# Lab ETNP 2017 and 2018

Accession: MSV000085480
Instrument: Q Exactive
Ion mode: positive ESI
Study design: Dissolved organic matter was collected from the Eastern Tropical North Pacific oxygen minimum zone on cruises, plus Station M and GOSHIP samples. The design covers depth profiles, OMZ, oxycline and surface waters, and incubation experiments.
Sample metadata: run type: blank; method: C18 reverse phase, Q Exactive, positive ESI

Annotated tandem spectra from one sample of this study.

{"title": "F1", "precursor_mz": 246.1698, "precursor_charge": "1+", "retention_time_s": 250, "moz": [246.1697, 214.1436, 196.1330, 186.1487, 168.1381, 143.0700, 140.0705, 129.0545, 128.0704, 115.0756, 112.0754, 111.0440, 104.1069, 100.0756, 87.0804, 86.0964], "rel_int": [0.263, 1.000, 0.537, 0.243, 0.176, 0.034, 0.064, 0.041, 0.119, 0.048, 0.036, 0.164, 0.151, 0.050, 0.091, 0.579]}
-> Ion formula C12H24NO4+; adduct and structure open. Estimated probability 1.00.
Peaks:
m/z 86.0964 C5H12N+
m/z 87.0804 C5H11O+
m/z 100.0756 C5H10NO+
m/z 104.1069 C5H14NO+
m/z 111.0440 C6H7O2+
m/z 115.0756 C6H11O2+
m/z 128.0704 C6H10NO2+
m/z 129.0545 C6H9O3+
m/z 168.1381 C10H18NO+ (loss of C2H6O3)
m/z 186.1487 C10H20NO2+ (loss of C2H4O2)
m/z 196.1330 C11H18NO2+ (loss of CH6O2)
m/z 214.1436 C11H20NO3+ (loss of CH4O)
m/z 246.1697 precursor

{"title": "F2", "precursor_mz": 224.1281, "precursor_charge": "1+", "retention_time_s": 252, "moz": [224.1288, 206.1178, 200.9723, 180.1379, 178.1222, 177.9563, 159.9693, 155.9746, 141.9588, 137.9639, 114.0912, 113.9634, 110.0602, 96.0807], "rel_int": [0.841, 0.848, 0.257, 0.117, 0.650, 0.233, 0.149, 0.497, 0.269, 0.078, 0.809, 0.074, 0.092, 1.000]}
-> Ion formula C12H18NO3+; adduct and structure open. Estimated probability 1.00.
Peaks:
m/z 96.0807 C6H10N+
m/z 110.0602 C6H8NO+
m/z 114.0912 C6H12NO+
m/z 178.1222 C11H16NO+ (loss of CH2O2)
m/z 180.1379 C11H18NO+ (loss of CO2)
m/z 206.1178 C12H16NO2+ (loss of H2O)
m/z 224.1288 precursor

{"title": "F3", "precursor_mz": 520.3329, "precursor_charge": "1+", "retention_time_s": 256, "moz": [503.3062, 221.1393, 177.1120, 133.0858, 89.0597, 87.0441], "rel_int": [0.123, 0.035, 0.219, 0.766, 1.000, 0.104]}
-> Level 2: undecaethylene glycol | C22H46O12 | [M+NH4]+ | OCCOCCOCCOCCOCCOCCOCCOCCOCCOCCOCCO. Class: Organooxygen compounds.
Peaks:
m/z 87.0441 C4H7O2+
m/z 89.0597 C4H9O2+ (*CCOCCO)
m/z 133.0858 C6H13O3+ (*CCOCCOCCO)
m/z 177.1120 C8H17O4+ (*CCOCCOCCOCCO)
m/z 503.3062 C22H47O12+ (loss of NH3)

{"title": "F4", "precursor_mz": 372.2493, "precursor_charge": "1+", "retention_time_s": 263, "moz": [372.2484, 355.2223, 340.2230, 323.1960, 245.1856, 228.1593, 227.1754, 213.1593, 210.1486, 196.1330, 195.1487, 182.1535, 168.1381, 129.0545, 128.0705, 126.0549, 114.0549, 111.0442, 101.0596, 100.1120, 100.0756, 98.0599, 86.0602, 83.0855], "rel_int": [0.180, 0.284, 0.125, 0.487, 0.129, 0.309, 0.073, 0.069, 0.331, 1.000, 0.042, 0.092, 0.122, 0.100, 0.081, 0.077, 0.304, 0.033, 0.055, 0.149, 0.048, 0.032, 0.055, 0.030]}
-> Ion C18H34N3O5+, likely [M+H]+ of C18H33N3O5; structure open. Estimated probability 0.92.
Peaks:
m/z 86.0602 C4H8NO+
m/z 100.0756 C5H10NO+
m/z 100.1120 C6H14N+
m/z 101.0596 C5H9O2+
m/z 114.0549 C5H8NO2+
m/z 126.0549 C6H8NO2+
m/z 128.0705 C6H10NO2+
m/z 129.0545 C6H9O3+
m/z 168.1381 C10H18NO+
m/z 182.1535 C11H20NO+
m/z 195.1487 C11H19N2O+
m/z 196.1330 C11H18NO2+
m/z 210.1486 C12H20NO2+
m/z 213.1593 C11H21N2O2+
m/z 227.1754 C12H23N2O2+
m/z 228.1593 C12H22NO3+
m/z 245.1856 C12H25N2O3+
m/z 323.1960 C17H27N2O4+ (loss of CH7NO)
m/z 340.2230 C17H30N3O4+ (loss of CH4O)
m/z 355.2223 C18H31N2O5+ (loss of NH3)
m/z 372.2484 precursor

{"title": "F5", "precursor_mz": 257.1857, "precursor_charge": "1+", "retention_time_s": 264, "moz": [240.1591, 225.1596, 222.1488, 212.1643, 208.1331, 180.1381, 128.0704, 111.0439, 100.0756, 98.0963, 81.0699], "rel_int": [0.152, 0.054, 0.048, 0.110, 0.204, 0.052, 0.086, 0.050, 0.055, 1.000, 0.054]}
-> Ion C13H25N2O3+, likely [M+H]+ of C13H24N2O3; structure open. Estimated probability 0.89.
Peaks:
m/z 81.0699 C6H9+
m/z 98.0963 C6H12N+
m/z 100.0756 C5H10NO+
m/z 111.0439 C6H7O2+
m/z 128.0704 C6H10NO2+
m/z 180.1381 C11H18NO+ (loss of C2H7NO2)
m/z 208.1331 C12H18NO2+ (loss of CH7NO)
m/z 212.1643 C12H22NO2+ (loss of CH3NO)
m/z 222.1488 C13H20NO2+ (loss of H2O + NH3)
m/z 225.1596 C12H21N2O2+ (loss of CH4O)
m/z 240.1591 C13H22NO3+ (loss of NH3)

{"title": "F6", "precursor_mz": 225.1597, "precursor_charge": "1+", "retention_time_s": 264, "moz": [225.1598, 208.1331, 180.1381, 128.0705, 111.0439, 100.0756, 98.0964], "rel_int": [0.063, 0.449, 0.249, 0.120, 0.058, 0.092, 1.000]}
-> Ion formula C12H21N2O2+; adduct and structure open. Estimated probability 0.99.
Peaks:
m/z 98.0964 C6H12N+
m/z 100.0756 C5H10NO+
m/z 111.0439 C6H7O2+
m/z 128.0705 C6H10NO2+ (loss of C6H11N)
m/z 180.1381 C11H18NO+ (loss of CH3NO)
m/z 208.1331 C12H18NO2+ (loss of NH3)
m/z 225.1598 precursor

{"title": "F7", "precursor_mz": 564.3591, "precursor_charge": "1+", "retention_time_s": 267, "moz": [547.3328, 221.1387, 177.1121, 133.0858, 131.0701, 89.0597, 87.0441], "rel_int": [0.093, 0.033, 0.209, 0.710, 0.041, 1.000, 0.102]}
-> Level 2: dodecaethylene glycol | C24H50O13 | [M+NH4]+ | OCCOCCOCCOCCOCCOCCOCCOCCOCCOCCOCCOCCO. Belongs to Organic oxygen compounds / Organooxygen compounds.
Peaks:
m/z 87.0441 C4H7O2+
m/z 89.0597 C4H9O2+ (*CCOCCO)
m/z 131.0701 C6H11O3+
m/z 133.0858 C6H13O3+ (*CCOCCOCCO)
m/z 177.1121 C8H17O4+ (*CCOCCOCCOCCO)
m/z 221.1387 C10H21O5+ (*CCOCCOCCOCCOCCO)
m/z 547.3328 C24H51O13+ (loss of NH3)

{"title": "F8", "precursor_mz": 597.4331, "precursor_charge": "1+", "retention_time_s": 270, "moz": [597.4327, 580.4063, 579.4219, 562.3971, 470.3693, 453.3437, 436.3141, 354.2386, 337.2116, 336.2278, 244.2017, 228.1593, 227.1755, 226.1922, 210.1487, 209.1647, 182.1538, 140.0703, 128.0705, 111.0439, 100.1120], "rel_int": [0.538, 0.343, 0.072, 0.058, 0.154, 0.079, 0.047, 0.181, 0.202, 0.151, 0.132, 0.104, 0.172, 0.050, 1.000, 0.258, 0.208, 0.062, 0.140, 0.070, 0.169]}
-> Ion C30H57N6O6+, likely [M+H]+ of C30H56N6O6; structure open. Likely class: Fatty Acyls. Estimated probability 0.95.
Candidates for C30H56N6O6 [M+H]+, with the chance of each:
NC(=O)CCCCC(=O)NCCCCCCNC(=O)CCCCC(=O)NCCCCCCNC(=O)CCCCC(N)=O (in silico) (0.14)
something else (0.86)
Peaks:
m/z 100.1120 C6H14N+
m/z 111.0439 C6H7O2+
m/z 128.0705 C6H10NO2+
m/z 140.0703 C7H10NO2+
m/z 182.1538 C11H20NO+
m/z 209.1647 C12H21N2O+
m/z 210.1487 C12H20NO2+
m/z 226.1922 C12H24N3O+
m/z 227.1755 C12H23N2O2+
m/z 228.1593 C12H22NO3+
m/z 244.2017 C12H26N3O2+
m/z 336.2278 C18H30N3O3+
m/z 337.2116 C18H29N2O4+
m/z 354.2386 C18H32N3O4+
m/z 436.3141 C19H42N5O6+
m/z 453.3437 C24H45N4O4+
m/z 470.3693 C24H48N5O4+
m/z 562.3971 C30H52N5O5+ (loss of H2O + NH3)
m/z 579.4219 C30H55N6O5+ (loss of H2O)
m/z 580.4063 C30H54N5O6+ (loss of NH3)
m/z 597.4327 precursor

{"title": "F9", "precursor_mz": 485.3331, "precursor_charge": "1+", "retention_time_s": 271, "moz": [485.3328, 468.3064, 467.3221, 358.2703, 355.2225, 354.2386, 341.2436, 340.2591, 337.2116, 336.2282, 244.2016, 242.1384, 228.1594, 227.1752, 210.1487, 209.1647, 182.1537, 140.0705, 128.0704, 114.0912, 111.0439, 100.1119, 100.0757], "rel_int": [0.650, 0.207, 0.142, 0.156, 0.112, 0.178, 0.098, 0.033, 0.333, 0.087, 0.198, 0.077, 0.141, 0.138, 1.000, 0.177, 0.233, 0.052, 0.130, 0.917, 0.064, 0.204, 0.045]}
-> Ion formula C24H45N4O6+; adduct and structure open. Likely class: Fatty Acyls. Estimated probability 0.98.
Peaks:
m/z 100.0757 C5H10NO+
m/z 100.1119 C6H14N+
m/z 111.0439 C6H7O2+
m/z 114.0912 C6H12NO+
m/z 128.0704 C6H10NO2+
m/z 140.0705 C7H10NO2+
m/z 182.1537 C11H20NO+
m/z 209.1647 C12H21N2O+
m/z 210.1487 C12H20NO2+
m/z 227.1752 C12H23N2O2+
m/z 228.1594 C12H22NO3+
m/z 242.1384 C12H20NO4+
m/z 244.2016 C12H26N3O2+
m/z 336.2282 C18H30N3O3+
m/z 337.2116 C18H29N2O4+
m/z 341.2436 C18H33N2O4+
m/z 354.2386 C18H32N3O4+
m/z 355.2225 C18H31N2O5+
m/z 358.2703 C18H36N3O4+
m/z 467.3221 C24H43N4O5+ (loss of H2O)
m/z 468.3064 C24H42N3O6+ (loss of NH3)
m/z 485.3328 precursor

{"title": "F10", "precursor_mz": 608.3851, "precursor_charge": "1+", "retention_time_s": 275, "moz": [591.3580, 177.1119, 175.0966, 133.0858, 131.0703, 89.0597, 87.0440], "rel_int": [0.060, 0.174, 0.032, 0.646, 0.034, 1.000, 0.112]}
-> Tentative: HO-PEG13-OH (C26H54O14, [M+NH4]+), OCCOCCOCCOCCOCCOCCOCCOCCOCCOCCOCCOCCOCCO, or a close isomer.
Peaks:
m/z 87.0440 C4H7O2+
m/z 89.0597 C4H9O2+
m/z 133.0858 C6H13O3+
m/z 177.1119 C8H17O4+

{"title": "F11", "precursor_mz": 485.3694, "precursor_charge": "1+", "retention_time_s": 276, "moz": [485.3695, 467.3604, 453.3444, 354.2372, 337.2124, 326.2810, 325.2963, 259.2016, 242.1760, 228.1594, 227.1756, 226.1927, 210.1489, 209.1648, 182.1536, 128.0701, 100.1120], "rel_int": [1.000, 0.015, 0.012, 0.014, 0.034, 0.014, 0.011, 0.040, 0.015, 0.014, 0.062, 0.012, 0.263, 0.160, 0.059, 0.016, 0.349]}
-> Ion C25H49N4O5+, likely [M+H]+ of C25H48N4O5; structure open. Likely class: Carboxylic acids and derivatives. Estimated probability 0.97.
Peaks:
m/z 100.1120 C6H14N+
m/z 128.0701 C6H10NO2+
m/z 182.1536 C11H20NO+
m/z 209.1648 C12H21N2O+
m/z 210.1489 C12H20NO2+
m/z 227.1756 C12H23N2O2+
m/z 228.1594 C12H22NO3+
m/z 259.2016 C13H27N2O3+
m/z 326.2810 C18H36N3O2+
m/z 354.2372 C18H32N3O4+
m/z 467.3604 C25H47N4O4+ (loss of H2O)
m/z 485.3695 precursor

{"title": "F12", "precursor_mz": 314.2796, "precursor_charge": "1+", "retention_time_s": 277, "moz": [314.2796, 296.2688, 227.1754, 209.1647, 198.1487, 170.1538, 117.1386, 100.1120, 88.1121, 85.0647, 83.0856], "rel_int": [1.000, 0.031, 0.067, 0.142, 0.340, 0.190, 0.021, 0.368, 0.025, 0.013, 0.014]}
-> Ion C17H36N3O2+, likely [M+H]+ of C17H35N3O2; structure open. Estimated probability 0.98.
Candidates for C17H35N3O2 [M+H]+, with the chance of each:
CCCCCNC(=O)CCCCC(=O)NCCCCCCN (in silico) (0.20)
something else (0.80)
Peaks:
m/z 88.1121 C5H14N+
m/z 100.1120 C6H14N+
m/z 117.1386 C6H17N2+
m/z 170.1538 C10H20NO+
m/z 198.1487 C11H20NO2+
m/z 227.1754 C12H23N2O2+ (loss of C5H13N)
m/z 296.2688 C17H34N3O+ (loss of H2O)
m/z 314.2796 precursor

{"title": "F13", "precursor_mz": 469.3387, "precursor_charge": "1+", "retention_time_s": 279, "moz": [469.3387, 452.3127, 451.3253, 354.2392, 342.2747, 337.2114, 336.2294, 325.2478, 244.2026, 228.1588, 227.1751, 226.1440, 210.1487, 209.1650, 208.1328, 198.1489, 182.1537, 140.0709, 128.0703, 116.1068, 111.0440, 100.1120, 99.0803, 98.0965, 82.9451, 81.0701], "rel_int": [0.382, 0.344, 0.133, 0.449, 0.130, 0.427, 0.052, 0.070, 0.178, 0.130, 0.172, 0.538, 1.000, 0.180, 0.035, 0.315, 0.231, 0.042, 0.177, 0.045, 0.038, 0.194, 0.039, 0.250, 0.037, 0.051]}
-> Ion C24H45N4O5+, likely [M+H]+ of C24H44N4O5; structure open. Likely class: Fatty Acyls. Estimated probability 0.97.
Peaks:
m/z 81.0701 C6H9+
m/z 98.0965 C6H12N+
m/z 100.1120 C6H14N+
m/z 116.1068 C6H14NO+
m/z 128.0703 C6H10NO2+
m/z 140.0709 C7H10NO2+
m/z 182.1537 C11H20NO+
m/z 198.1489 C11H20NO2+
m/z 209.1650 C12H21N2O+
m/z 210.1487 C12H20NO2+
m/z 226.1440 C12H20NO3+
m/z 227.1751 C12H23N2O2+
m/z 228.1588 C12H22NO3+
m/z 244.2026 C12H26N3O2+
m/z 325.2478 C18H33N2O3+
m/z 337.2114 C18H29N2O4+
m/z 342.2747 C18H36N3O3+
m/z 354.2392 C18H32N3O4+
m/z 452.3127 C24H42N3O5+ (loss of NH3)
m/z 469.3387 precursor

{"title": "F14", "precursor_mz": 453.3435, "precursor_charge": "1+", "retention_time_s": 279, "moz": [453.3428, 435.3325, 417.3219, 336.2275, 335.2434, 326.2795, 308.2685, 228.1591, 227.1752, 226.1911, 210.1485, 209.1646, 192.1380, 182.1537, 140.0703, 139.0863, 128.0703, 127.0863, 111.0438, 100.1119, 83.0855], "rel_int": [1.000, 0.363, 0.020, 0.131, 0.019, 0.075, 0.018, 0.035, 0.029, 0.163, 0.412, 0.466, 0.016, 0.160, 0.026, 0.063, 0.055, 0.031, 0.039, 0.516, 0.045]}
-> Ion formula C24H45N4O4+; adduct and structure open. Likely class: Lactams. Estimated probability 1.00.
Peaks:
m/z 83.0855 C6H11+
m/z 100.1119 C6H14N+
m/z 111.0438 C6H7O2+
m/z 127.0863 C6H11N2O+
m/z 128.0703 C6H10NO2+
m/z 139.0863 C7H11N2O+
m/z 140.0703 C7H10NO2+
m/z 182.1537 C11H20NO+
m/z 209.1646 C12H21N2O+
m/z 210.1485 C12H20NO2+
m/z 226.1911 C12H24N3O+
m/z 227.1752 C12H23N2O2+
m/z 228.1591 C12H22NO3+
m/z 326.2795 C18H36N3O2+
m/z 336.2275 C18H30N3O3+
m/z 435.3325 C24H43N4O3+ (loss of H2O)
m/z 453.3428 precursor

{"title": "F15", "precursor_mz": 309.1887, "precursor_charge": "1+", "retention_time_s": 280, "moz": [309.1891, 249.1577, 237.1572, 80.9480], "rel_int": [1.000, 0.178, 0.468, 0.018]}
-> No confident match or formula.

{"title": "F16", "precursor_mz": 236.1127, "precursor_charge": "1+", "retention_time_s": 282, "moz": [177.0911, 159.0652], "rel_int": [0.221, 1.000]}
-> Ion formula C9H18NO6+; adduct and structure open. Estimated probability 1.00.
Candidates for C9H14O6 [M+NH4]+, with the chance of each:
triacetin, CC(=O)OCC(COC(C)=O)OC(C)=O (0.32)
something else (0.68)
Peaks:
m/z 159.0652 C7H11O4+ (loss of C2H7NO2)

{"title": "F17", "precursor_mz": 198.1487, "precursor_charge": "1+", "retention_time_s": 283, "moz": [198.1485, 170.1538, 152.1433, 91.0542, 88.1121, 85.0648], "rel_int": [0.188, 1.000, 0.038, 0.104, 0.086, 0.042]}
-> Ion formula C11H20NO2+; adduct and structure open. Estimated probability 1.00.
Peaks:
m/z 85.0648 C5H9O+
m/z 88.1121 C5H14N+
m/z 91.0542 C7H7+
m/z 170.1538 C10H20NO+ (loss of CO)
m/z 198.1485 precursor

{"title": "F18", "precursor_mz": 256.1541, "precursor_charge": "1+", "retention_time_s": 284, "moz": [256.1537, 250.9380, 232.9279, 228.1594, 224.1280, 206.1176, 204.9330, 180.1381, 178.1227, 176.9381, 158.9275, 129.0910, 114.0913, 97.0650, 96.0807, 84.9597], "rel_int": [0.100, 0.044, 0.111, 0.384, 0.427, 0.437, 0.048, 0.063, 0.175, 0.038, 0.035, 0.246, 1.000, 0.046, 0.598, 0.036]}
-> Ion formula C13H22NO4+; adduct and structure open. Likely class: Fatty Acyls. Estimated probability 1.00.
Peaks:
m/z 96.0807 C6H10N+
m/z 97.0650 C6H9O+
m/z 114.0913 C6H12NO+
m/z 129.0910 C7H13O2+
m/z 178.1227 C11H16NO+ (loss of C2H6O3)
m/z 180.1381 C11H18NO+ (loss of C2H4O3)
m/z 206.1176 C12H16NO2+ (loss of CH6O2)
m/z 224.1280 C12H18NO3+ (loss of CH4O)
m/z 228.1594 C12H22NO3+ (loss of CO)
m/z 256.1537 precursor

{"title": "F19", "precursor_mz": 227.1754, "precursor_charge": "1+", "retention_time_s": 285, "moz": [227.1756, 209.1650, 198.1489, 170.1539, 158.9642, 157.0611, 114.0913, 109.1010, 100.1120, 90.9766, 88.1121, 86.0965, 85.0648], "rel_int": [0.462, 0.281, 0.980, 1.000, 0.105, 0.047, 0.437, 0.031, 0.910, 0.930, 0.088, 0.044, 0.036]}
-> Ion formula C12H23N2O2+; adduct and structure open. Estimated probability 0.90.
Peaks:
m/z 86.0965 C5H12N+
m/z 88.1121 C5H14N+
m/z 100.1120 C6H14N+
m/z 114.0913 C6H12NO+
m/z 170.1539 C10H20NO+ (loss of C2H3NO)
m/z 198.1489 C11H20NO2+ (loss of CH3N)
m/z 209.1650 C12H21N2O+ (loss of H2O)
m/z 227.1756 precursor

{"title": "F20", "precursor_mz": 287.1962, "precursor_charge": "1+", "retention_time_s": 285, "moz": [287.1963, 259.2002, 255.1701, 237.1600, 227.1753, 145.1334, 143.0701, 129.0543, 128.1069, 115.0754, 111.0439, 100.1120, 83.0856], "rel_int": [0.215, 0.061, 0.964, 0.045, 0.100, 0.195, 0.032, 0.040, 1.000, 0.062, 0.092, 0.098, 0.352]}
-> Ion formula C14H27N2O4+; adduct and structure open. Estimated probability 1.00.
Peaks:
m/z 83.0856 C6H11+
m/z 100.1120 C6H14N+
m/z 111.0439 C6H7O2+
m/z 115.0754 C6H11O2+
m/z 128.1069 C7H14NO+
m/z 129.0543 C6H9O3+
m/z 145.1334 C7H17N2O+
m/z 227.1753 C12H23N2O2+ (loss of C2H4O2)
m/z 237.1600 C13H21N2O2+ (loss of CH6O2)
m/z 255.1701 C13H23N2O3+ (loss of CH4O)
m/z 287.1963 precursor

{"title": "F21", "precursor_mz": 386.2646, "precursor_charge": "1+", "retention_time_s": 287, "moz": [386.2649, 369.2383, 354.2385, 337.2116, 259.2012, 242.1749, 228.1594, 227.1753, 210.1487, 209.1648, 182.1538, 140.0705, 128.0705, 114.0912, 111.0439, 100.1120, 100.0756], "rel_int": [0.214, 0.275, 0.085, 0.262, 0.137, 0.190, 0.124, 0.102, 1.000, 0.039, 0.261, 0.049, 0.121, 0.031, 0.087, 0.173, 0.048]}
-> Ion formula C19H36N3O5+; adduct and structure open. Estimated probability 1.00.
Peaks:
m/z 100.0756 C5H10NO+
m/z 100.1120 C6H14N+
m/z 111.0439 C6H7O2+
m/z 128.0705 C6H10NO2+
m/z 140.0705 C7H10NO2+
m/z 182.1538 C11H20NO+
m/z 210.1487 C12H20NO2+
m/z 227.1753 C12H23N2O2+
m/z 228.1594 C12H22NO3+
m/z 242.1749 C13H24NO3+
m/z 259.2012 C13H27N2O3+
m/z 337.2116 C18H29N2O4+ (loss of CH7NO)
m/z 354.2385 C18H32N3O4+ (loss of CH4O)
m/z 369.2383 C19H33N2O5+ (loss of NH3)
m/z 386.2649 precursor

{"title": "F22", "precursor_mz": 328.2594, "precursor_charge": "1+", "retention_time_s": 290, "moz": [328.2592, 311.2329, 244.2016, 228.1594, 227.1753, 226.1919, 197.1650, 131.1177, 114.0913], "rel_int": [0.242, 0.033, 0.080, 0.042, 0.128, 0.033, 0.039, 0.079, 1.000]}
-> Ion C17H34N3O3+, likely [M+H]+ of C17H33N3O3; structure open. Likely class: Fatty Acyls. Estimated probability 0.93.
Candidates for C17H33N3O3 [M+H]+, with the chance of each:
CCCCC(=O)NCCCCCC(=O)NCCCCCC(N)=O (in silico) (0.15)
something else (0.85)
Peaks:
m/z 114.0913 C6H12NO+
m/z 131.1177 C6H15N2O+
m/z 227.1753 C12H23N2O2+
m/z 228.1594 C12H22NO3+
m/z 244.2016 C12H26N3O2+ (loss of C5H8O)
m/z 328.2592 precursor
